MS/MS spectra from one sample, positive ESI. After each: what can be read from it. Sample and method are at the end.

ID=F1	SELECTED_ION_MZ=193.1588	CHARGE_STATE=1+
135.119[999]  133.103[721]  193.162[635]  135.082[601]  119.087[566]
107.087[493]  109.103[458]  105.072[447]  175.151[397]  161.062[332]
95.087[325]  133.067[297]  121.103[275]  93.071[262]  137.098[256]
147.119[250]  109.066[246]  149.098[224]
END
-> Unknown. Eluted at 2.8 min.

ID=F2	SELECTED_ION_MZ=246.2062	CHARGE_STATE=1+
128.143[999][C8H18N+]  174.149[454][C9H20NO2+ (loss of C4H8O)]  246.206[258][precursor]  109.101[114][C8H13+]  129.147[101]
228.159[98]  175.152[60]  81.070[49][C6H9+]  125.096[48]  95.086[47][C7H11+]
107.086[45][C8H11+]  124.087[44]  229.143[42]  147.117[40][C11H15+ (loss of C2H13NO3)]  173.117[40][C9H17O3+ (loss of C4H11N)]
119.086[39]  93.070[37]  187.112[37]
END
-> C13H28NO3+; most likely C13H27NO3 as [M+H]+. No structure assigned. Likely class: Carboxylic acids and derivatives. Eluted at 2.8 min.

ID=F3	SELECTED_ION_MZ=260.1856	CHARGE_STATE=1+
90.092[999][C4H12NO+]  242.175[968][C13H24NO3+ (loss of H2O)]  170.117[916][C9H16NO2+ (loss of C4H10O2)]  260.185[533][precursor]  155.106[389][C9H15O2+]
125.096[261]  107.086[257][C8H11+]  167.106[252][C10H15O2+ (loss of C3H11NO2)]  97.101[190][C7H13+]  243.178[185]
95.086[180][C7H11+]  189.112[179][C9H17O4+ (loss of C4H9N)]  225.148[146]  149.096[144][C10H13O+]  139.112[140][C9H15O+]
135.080[133][C9H11O+]  121.101[125][C9H13+]  109.101[112][C8H13+]
END
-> The ion is C13H26NO4+. Eluted at 2.8 min.

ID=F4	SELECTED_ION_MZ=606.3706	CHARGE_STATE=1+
87.045[999][C4H7O2+]  89.060[275][C4H9O2+]  133.086[186]  131.070[52][C6H11O3+]  177.112[52][C8H17O4+]
88.048[50]  219.122[39]  419.156[38]  249.062[33]  267.073[20]
END
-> C26H56NO14+; most likely C26H52O14 as [M+NH4]+. No structure assigned. Likely class: Carboxylic acids and derivatives. Eluted at 2.8 min.
Structure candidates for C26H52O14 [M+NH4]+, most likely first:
CC(=O)OCCOCCOCCOCCOCCOCCOCCOCCOCCOCCOCCOCCO (in silico) (23%)
not listed (77%)

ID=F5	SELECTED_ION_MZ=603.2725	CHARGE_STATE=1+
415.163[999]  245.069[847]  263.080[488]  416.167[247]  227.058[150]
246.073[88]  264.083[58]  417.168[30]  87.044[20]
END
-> No confident match or formula. Eluted at 2.8 min.

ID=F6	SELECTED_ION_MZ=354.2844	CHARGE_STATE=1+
117.091[999][C6H13O2+]  309.227[592][C15H33O6+ (loss of C2H7N)]  175.133[325][C9H19O3+]  310.230[134]  89.060[122][C4H9O2+]
193.143[86][C9H21O4+]  95.050[75][C6H7O+]  118.094[73]  99.044[67][C5H7O2+]  133.086[65]
109.065[62][C7H9O+]  233.174[61]  153.091[60][C9H13O2+]  123.080[58]  115.076[58][C6H11O2+]
125.096[52]  99.081[52][C6H11O+]  107.086[51][C8H11+]
END
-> C17H40NO6+; most likely C17H36O6 as [M+NH4]+. No structure assigned. Eluted at 2.8 min.
Structure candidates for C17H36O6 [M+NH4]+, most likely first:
CCOCC(C)OCC(C)OCC(C)OCC(C)OCC(C)O (17%)
CCOC(C)COC(C)COC(C)COC(C)COC(C)CO (5%)
not listed (78%)

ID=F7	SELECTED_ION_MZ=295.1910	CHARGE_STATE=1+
133.065[999][C9H9O+]  99.044[953][C5H7O2+]  95.086[896][C7H11+]  277.153[717]  135.080[696][C9H11O+]
93.070[577][C7H9+]  109.065[566][C7H9O+]  107.086[543][C8H11+]  125.096[543]  157.101[507][C12H13+]
121.040[486]  133.101[478]  107.049[468][C7H7O+]  125.060[452][C7H9O2+]  159.117[452][C12H15+]
173.132[448][C13H17+]  153.091[436][C9H13O2+]  111.081[410][C7H11O+]
END
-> C17H27O4+; most likely C17H26O4 as [M+H]+. No structure assigned. Eluted at 2.9 min.

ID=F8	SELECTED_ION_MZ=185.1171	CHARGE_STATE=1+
107.086[999][C8H11+ (loss of C2H6O3)]  167.106[807][C10H15O2+ (loss of H2O)]  149.096[786][C10H13O+ (loss of 2 H2O)]  121.101[503][C9H13+ (loss of CH2O2 + H2O)]  109.065[365][C7H9O+ (loss of C3H8O2)]
139.112[168][C9H15O+ (loss of CH2O2)]  93.070[119][C7H9+ (loss of C3H8O3)]  168.110[111]  105.070[109][C8H9+ (loss of C2H8O3)]  108.089[108]
150.099[105]  81.070[95][C6H9+]  131.085[91][C10H11+ (loss of 3 H2O)]  95.086[76][C7H11+ (loss of C3H6O3)]  79.055[72][C6H7+]
111.044[71][C6H7O2+ (loss of C4H10O)]  153.054[67]  122.105[60]
END
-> C10H17O3+; most likely C10H16O3 as [M+H]+. No structure assigned. Eluted at 2.9 min.
Structure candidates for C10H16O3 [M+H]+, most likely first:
3-isopropenyl-6-oxoheptanoic acid, C=C(C)C(CCC(C)=O)CC(=O)O (16%)
CC(=O)CCCCC1CCC(=O)O1 (in silico) (8%)
not listed (76%)

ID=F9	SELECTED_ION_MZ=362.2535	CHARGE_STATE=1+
76.040[999][C2H6NO2+]  251.200[983][C16H27O2+]  326.232[754][C18H32NO4+ (loss of 2 H2O)]  95.086[686][C7H11+]  109.101[628][C8H13+]
81.070[471][C6H9+]  233.190[466][C16H25O+]  308.221[424][C18H30NO3+ (loss of 3 H2O)]  215.179[305][C16H23+]  280.227[278][C17H30NO2+ (loss of CH6O4)]
121.101[267][C9H13+]  135.117[216][C10H15+]  123.117[214][C9H15+]  252.203[212]  327.235[197]
107.086[181][C8H11+]  93.070[160][C7H9+]  149.132[144][C11H17+]
END
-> C18H36NO6+; most likely C18H35NO6 as [M+H]+. No structure assigned. Likely class: Carboxylic acids and derivatives. Eluted at 2.9 min.
Structure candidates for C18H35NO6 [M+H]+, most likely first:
O=C(O)CNC(=O)CCCCCCCC(O)C(O)CCCCCCO (in silico) (16%)
not listed (84%)

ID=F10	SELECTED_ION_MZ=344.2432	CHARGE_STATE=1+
137.060[999][C8H9O2+]  76.040[711][C2H6NO2+]  182.053[640]  95.086[617][C7H11+]  251.200[615][C16H27O2+ (loss of C2H7NO3)]
109.101[481][C8H13+]  181.049[479][C9H9O4+]  163.075[474][C10H11O2+]  326.232[410][C18H32NO4+ (loss of H2O)]  81.070[377][C6H9+]
83.086[290][C6H11+]  273.167[274]  233.190[270][C16H25O+]  111.081[225][C7H11O+]  133.065[221][C9H9O+]
121.101[218][C9H13+]  215.179[205][C16H23+]  308.222[197][C18H30NO3+ (loss of 2 H2O)]
END
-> C18H34NO5+; most likely C18H33NO5 as [M+H]+. No structure assigned. Likely class: Carboxylic acids and derivatives. Eluted at 2.9 min.
Structure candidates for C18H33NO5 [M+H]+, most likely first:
O=C(O)CNC(=O)CCCCCCCCC(=O)CCCCCCO (in silico) (13%)
not listed (87%)

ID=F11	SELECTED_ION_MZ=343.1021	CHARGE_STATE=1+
181.049[999][C9H9O4+]  137.060[125][C8H9O2+]  182.053[114]  81.034[65][C5H5O+]  325.091[65][C15H17O8+ (loss of H2O)]
76.040[63]  140.047[63]  95.086[62][C7H11+]  163.075[61][C10H11O2+]  251.200[59]
111.081[57][C7H11O+]  155.070[55][C8H11O3+]  83.086[53][C6H11+]  175.096[46][C8H15O4+]  109.101[46][C8H13+]
326.232[45]  273.167[41]  85.029[39]
END
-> The ion is C15H19O9+. Eluted at 2.9 min.

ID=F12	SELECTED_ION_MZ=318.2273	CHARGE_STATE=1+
76.040[999][C2H6NO2+]  282.206[488][C16H28NO3+ (loss of 2 H2O)]  189.163[432][C14H21+]  207.174[301][C14H23O+]  95.086[268][C7H11+]
109.101[262][C8H13+]  173.081[230][C8H13O4+]  81.070[194][C6H9+]  107.086[161][C8H11+]  133.101[156]
123.117[139][C9H15+]  198.112[133]  283.209[119]  119.086[100][C9H11+]  190.167[93]
300.216[91][C16H30NO4+ (loss of H2O)]  147.117[87][C11H15+]  93.070[85][C7H9+]
END
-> C16H32NO5+; most likely C16H31NO5 as [M+H]+. No structure assigned. Likely class: Carboxylic acids and derivatives. Eluted at 2.9 min.

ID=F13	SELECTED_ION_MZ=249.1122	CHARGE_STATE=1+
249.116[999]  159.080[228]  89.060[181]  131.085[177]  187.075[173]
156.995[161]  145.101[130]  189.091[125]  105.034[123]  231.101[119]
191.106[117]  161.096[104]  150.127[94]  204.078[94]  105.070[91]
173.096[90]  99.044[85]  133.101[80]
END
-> No confident match or formula. Eluted at 3.0 min.

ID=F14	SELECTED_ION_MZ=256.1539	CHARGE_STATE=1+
95.086[999][C7H11+]  169.122[736][C10H17O2+ (loss of C3H5NO2)]  221.117[637][C13H17O3+ (loss of H2O + NH3)]  99.044[531][C5H7O2+]  203.106[524][C13H15O2+ (loss of 2 H2O + NH3)]
93.071[494]  81.070[450][C6H9+]  121.101[442][C9H13+]  181.122[436][C11H17O2+ (loss of C2H5NO2)]  101.060[435][C5H9O2+]
95.049[430][C6H7O+]  179.106[394][C11H15O2+ (loss of C2H7NO2)]  241.143[391]  175.112[370][C12H15O+ (loss of CH7NO3)]  111.081[357][C7H11O+]
137.096[352][C9H13O+]  239.131[351]  133.101[350]
END
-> Ion formula probably C13H22NO4+. Eluted at 3.0 min.

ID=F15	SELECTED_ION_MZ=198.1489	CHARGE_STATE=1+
198.149[999][precursor]  135.117[775][C10H15+ (loss of CH5NO2)]  152.143[624][C10H18N+ (loss of CH2O2)]  153.127[361][C10H17O+ (loss of CH3NO)]  107.086[287][C8H11+ (loss of C3H9NO2)]
93.070[246][C7H9+]  97.065[216][C6H9O+]  170.154[178][C10H20NO+ (loss of CO)]  95.086[163][C7H11+]  81.070[160][C6H9+]
111.117[125][C8H15+ (loss of C3H5NO2)]  100.076[120][C5H10NO+ (loss of C6H10O)]  79.055[119][C6H7+]  111.081[105][C7H11O+ (loss of C4H9NO)]  109.101[104][C8H13+ (loss of C3H7NO2)]
163.111[102][C11H15O+ (loss of H2O + NH3)]  136.120[101]  83.086[100][C6H11+]
END
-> The ion is C11H20NO2+. Eluted at 3.0 min.

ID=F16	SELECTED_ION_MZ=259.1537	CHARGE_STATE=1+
259.153[999][precursor]  203.128[836][C10H19O4+ (loss of C3H4O)]  139.112[802][C9H15O+]  121.101[597][C9H13+]  81.070[258][C6H9+]
93.070[207][C7H9+]  215.127[195]  97.101[192][C7H13+]  97.065[134][C6H9O+]  185.117[121][C10H17O3+ (loss of C3H6O2)]
95.086[120][C7H11+]  204.131[112]  140.115[97]  111.117[94][C8H15+]  107.086[89][C8H11+]
149.096[86][C10H13O+]  79.055[82][C6H7+]  241.141[80]
END
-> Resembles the [M+H]+ spectrum of 10-Methoxy-10-oxodecanoic acid (COC(=O)CCCCCCCCC(=O)O, m/z 217.1434); the precursor differs by +C2H2O. 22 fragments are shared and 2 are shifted. Likely C13H22O5, observed as [M+H]+. Treat the relationship as a lead only. Eluted at 3.0 min.

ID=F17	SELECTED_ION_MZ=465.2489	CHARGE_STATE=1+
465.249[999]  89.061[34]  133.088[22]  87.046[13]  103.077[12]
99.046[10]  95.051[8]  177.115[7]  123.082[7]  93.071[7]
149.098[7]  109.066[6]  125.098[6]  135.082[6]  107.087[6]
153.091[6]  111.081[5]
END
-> Unassigned. Eluted at 3.1 min.

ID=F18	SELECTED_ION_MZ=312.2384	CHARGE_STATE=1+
89.060[999][C4H9O2+]  133.086[479]  295.211[448][C14H31O6+ (loss of NH3)]  145.122[217][C8H17O2+]  101.096[175][C6H13O+]
239.148[105]  177.112[101]  296.214[97]  151.039[92]  189.148[77]
83.086[51][C6H11+]  90.063[43]  95.086[39]  125.060[38]  93.070[36]
134.089[34]  127.112[34]  107.086[33]
END
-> C14H34NO6+; most likely C14H30O6 as [M+NH4]+. No structure assigned. Eluted at 3.1 min.
Structure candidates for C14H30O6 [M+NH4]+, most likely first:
2-[2-[2-[2-(2-butoxyethoxy)ethoxy]ethoxy]ethoxy]ethanol, CCCCOCCOCCOCCOCCOCCO (37%)
not listed (63%)

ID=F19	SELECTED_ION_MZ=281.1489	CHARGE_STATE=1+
263.139[999][C14H19N2O3+ (loss of H2O)]  121.040[719][C6H5N2O+]  281.150[366][precursor]  264.141[178]  265.143[145]
99.044[111][C5H7O2+]  223.132[109][C13H19O3+ (loss of CH2N2O)]  247.133[81]  205.122[80][C13H17O2+ (loss of CH4N2O2)]  125.096[75]
109.065[67][C7H9O+]  95.086[67][C7H11+]  107.086[65][C8H11+]  101.060[64][C5H9O2+]  109.101[63][C8H13+]
263.162[60]  137.096[57][C9H13O+]  81.070[57][C6H9+]
END
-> Formula only (level 4): C14H20N2O4, [M+H]+. Eluted at 3.1 min.

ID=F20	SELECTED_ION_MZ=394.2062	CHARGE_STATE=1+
231.122[999][C11H19O5+]  213.112[954][C11H17O4+]  359.169[555][C17H27O8+ (loss of H2O + NH3)]  203.091[481][C9H15O5+]  175.096[475][C8H15O4+]
83.086[253][C6H11+]  111.044[244][C6H7O2+]  157.086[232][C8H13O3+]  185.081[232][C9H13O4+]  111.081[217][C7H11O+]
129.055[170][C6H9O3+]  101.060[153][C5H9O2+]  232.126[148]  214.115[146]  360.173[128]
89.060[100][C4H9O2+]  125.096[95]  139.075[63][C8H11O2+]
END
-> C17H32NO9+; most likely C17H28O9 as [M+NH4]+. No structure assigned. Eluted at 3.1 min.

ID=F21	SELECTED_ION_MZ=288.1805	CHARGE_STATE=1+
224.164[999][C13H22NO2+ (loss of CH2O2 + H2O)]  86.097[867][C5H12N+]  242.175[780][C13H24NO3+ (loss of CH2O2)]  118.086[327][C5H12NO2+]  270.170[206][C14H24NO4+ (loss of H2O)]
132.102[186][C6H14NO2+]  169.086[186][C9H13O3+]  225.167[172]  83.086[145][C6H11+]  125.096[141]
243.178[139]  147.065[135][C6H11O4+]  127.075[127][C7H11O2+]  129.055[115][C6H9O3+]  255.159[112]
97.102[109][C7H13+]  111.081[80][C7H11O+]  189.112[75][C9H17O4+ (loss of C5H9NO)]
END
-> C14H26NO5+; most likely C14H25NO5 as [M+H]+. No structure assigned. Likely class: Carboxylic acids and derivatives. Eluted at 3.1 min.

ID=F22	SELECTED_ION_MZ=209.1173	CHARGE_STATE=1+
149.060[999][C9H9O2+ (loss of C3H8O)]  191.106[641][C12H15O2+ (loss of H2O)]  163.112[548][C11H15O+ (loss of CH2O2)]  105.034[477][C7H5O+]  111.044[454][C6H7O2+ (loss of C6H10O)]
145.101[437][C11H13+ (loss of CH2O2 + H2O)]  109.065[404][C7H9O+]  151.112[400][C10H15O+ (loss of C2H2O2)]  133.101[376]  93.070[360][C7H9+]
83.050[329][C5H7O+]  107.086[328][C8H11+]  99.044[326][C5H7O2+]  153.091[304][C9H13O2+ (loss of C3H4O)]  111.081[282][C7H11O+ (loss of C5H6O2)]
119.086[259][C9H11+ (loss of C3H6O3)]  121.101[257][C9H13+ (loss of C3H4O3)]  123.080[254]
END
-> The ion is C12H17O3+. Eluted at 3.1 min.

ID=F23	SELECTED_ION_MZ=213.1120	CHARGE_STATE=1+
213.112[999][precursor]  83.086[347][C6H11+]  175.096[280][C8H15O4+ (loss of C3H2)]  111.081[230][C7H11O+]  157.086[141][C8H13O3+ (loss of C3H4O)]
116.071[133]  95.086[123][C7H11+]  93.070[108][C7H9+]  169.086[104][C9H13O3+ (loss of C2H4O)]  133.101[95]
153.091[85][C9H13O2+ (loss of C2H4O2)]  121.065[67][C8H9O+ (loss of C3H8O3)]  139.075[62][C8H11O2+ (loss of C3H6O2)]  166.122[61]  107.086[60][C8H11+]
151.111[56][C10H15O+ (loss of CH2O3)]  79.055[51][C6H7+]  81.070[50][C6H9+]
END
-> The ion is C11H17O4+. May be an in-source fragment. Possibly an in-source product of F20. Eluted at 3.1 min.

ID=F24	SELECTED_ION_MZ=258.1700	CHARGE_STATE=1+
155.106[999][C9H15O2+]  142.159[532][C9H20N+]  86.061[464][C4H8NO+]  95.086[380][C7H11+]  104.071[360][C4H10NO2+]
137.096[220][C9H13O+]  188.164[219][C10H22NO2+ (loss of C3H2O2)]  109.101[177][C8H13+]  240.159[172][C13H22NO3+ (loss of H2O)]  119.086[160][C9H11+]
258.169[152][precursor]  156.110[115]  222.148[100][C13H20NO2+ (loss of 2 H2O)]  93.070[95][C7H9+]  87.044[91][C4H7O2+]
81.070[63][C6H9+]  85.029[60][C4H5O2+]  241.070[52]
END
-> C13H24NO4+; most likely C13H23NO4 as [M+H]+. No structure assigned. Eluted at 3.2 min.

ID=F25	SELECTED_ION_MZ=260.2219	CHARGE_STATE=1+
142.159[999][C9H20N+]  188.164[424][C10H22NO2+ (loss of C4H8O)]  260.222[269][precursor]  143.162[119]  189.168[58]
214.216[24]
END
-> C14H30NO3+; most likely C14H29NO3 as [M+H]+. No structure assigned. Likely class: Carboxylic acids and derivatives. Eluted at 3.2 min.
Structure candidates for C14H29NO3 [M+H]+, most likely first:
CCCCCCCCC(NC(C)(C)CO)C(=O)O (in silico) (11%)
not listed (89%)

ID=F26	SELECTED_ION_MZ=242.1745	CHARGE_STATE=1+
242.175[999][precursor]  224.164[318][C13H22NO2+ (loss of H2O)]  226.180[274]  155.106[228][C9H15O2+ (loss of C4H9NO)]  81.070[141][C6H9+]
95.086[140][C7H11+]  133.101[110]  109.101[103][C8H13+]  125.096[91]  97.102[82][C7H13+]
137.096[79][C9H13O+]  119.086[77][C9H11+]  107.086[75][C8H11+]  121.101[72][C9H13+]  200.164[72][C11H22NO2+ (loss of C2H2O)]
83.086[71][C6H11+]  93.070[67][C7H9+]  154.124[64]
END
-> Ion formula probably C13H24NO3+. Eluted at 3.2 min.

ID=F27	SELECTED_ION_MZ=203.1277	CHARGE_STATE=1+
139.112[999][C9H15O+ (loss of CH2O2 + H2O)]  121.101[739][C9H13+ (loss of CH6O4)]  203.127[546][precursor]  81.070[316][C6H9+]  93.070[224][C7H9+]
97.101[216][C7H13+]  97.065[159][C6H9O+]  95.086[155][C7H11+]  111.117[136][C8H15+ (loss of C2H4O4)]  140.115[123]
149.096[99][C10H13O+ (loss of 3 H2O)]  122.105[89]  83.050[87][C5H7O+]  79.055[83][C6H7+]  131.085[69][C10H11+ (loss of H8O4)]
107.086[64][C8H11+ (loss of C2H8O4)]  185.117[59][C10H17O3+ (loss of H2O)]  187.133[52]
END
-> C10H19O4+; most likely C10H18O4 as [M+H]+. No structure assigned. Eluted at 3.2 min.
Structure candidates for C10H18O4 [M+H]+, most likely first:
Sebacic acid, O=C(O)CCCCCCCCC(=O)O (39%)
not listed (61%)

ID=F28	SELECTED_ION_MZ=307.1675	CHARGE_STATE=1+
107.049[999][C7H7O+]  131.049[782][C9H7O+]  173.096[390][C12H13O+]  187.111[327][C13H15O+]  133.065[272][C9H9O+]
101.060[236][C5H9O2+]  159.080[227][C11H11O+]  307.167[220][precursor]  147.080[177][C10H11O+]  213.127[177][C15H17O+ (loss of C6H6O)]
87.044[98][C4H7O2+]  132.052[87]  121.065[86][C8H9O+]  111.081[83][C7H11O+]  108.053[82]
189.127[82][C13H17O+]  115.039[73]  99.044[67][C5H7O2+]
END
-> The ion is C21H23O2+. Eluted at 3.3 min.

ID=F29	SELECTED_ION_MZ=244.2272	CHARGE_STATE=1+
244.227[999][precursor]  125.096[204]  189.112[167]  97.102[151][C7H13+]  83.086[61][C6H11+]
107.086[53][C8H11+]  81.070[46][C6H9+]  95.086[39][C7H11+]  226.220[36]  171.101[35]
109.101[34][C8H13+]  93.070[33][C7H9+]  228.232[32]  139.112[30]  227.131[30]
121.101[27][C9H13+]  79.055[24][C6H7+]  135.080[23]
END
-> The ion is C14H30NO2+. Eluted at 3.3 min.

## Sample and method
Source given for the study: environmental samples
Acquired on: Q Exactive
Setting: roommates apartment
Extract: 50% ethanol swab
Material: surface swab
Study: MS Human Habitat Group 4
